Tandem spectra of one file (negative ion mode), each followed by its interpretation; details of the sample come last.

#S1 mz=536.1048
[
59.0138:8% C2H3O2-
61.9883:100%
71.0138:5% C3H3O2-
89.0244:3%
101.0245:4% C4H5O3-
255.0299:4%
284.0329:5%
373.2595:3%
473.1090:6%
]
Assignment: Precursor ion composition C23H22NO14-; no structure assigned. CE 27.5.

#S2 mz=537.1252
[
59.0139:10% C2H3O2-
61.9884:9%
123.0089:10%
124.0167:26% C6H4O3-•
125.0246:45% C6H5O3-
149.9960:40%
168.0065:67% C7H4O5-•
190.0273:8% C10H6O4-•
331.0673:17% C13H15O10-
537.1252:100% C24H25O14- (precursor)
]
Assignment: Ion formula C24H25O14-; adduct and structure open. CE 27.5.

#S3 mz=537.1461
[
59.0138:25% C2H3O2-
61.9884:17%
71.0138:24% C3H3O2-
89.0245:28% C3H5O3-
101.0245:19% C4H5O3-
108.0217:51% C6H4O2-•
149.0455:17% C5H9O5-
152.0116:47% C7H4O4-•
153.0192:21% C7H5O4-
315.0720:100% C13H15O9-
]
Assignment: Ion formula C21H29O16-; adduct and structure open. Class: Organooxygen compounds. CE 27.5.

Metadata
Study organism: Laurus nobilis
Instrument: Q Exactive
Study: Reference metabolome of Laurus nobilis, several tissues, redundant spectra removed
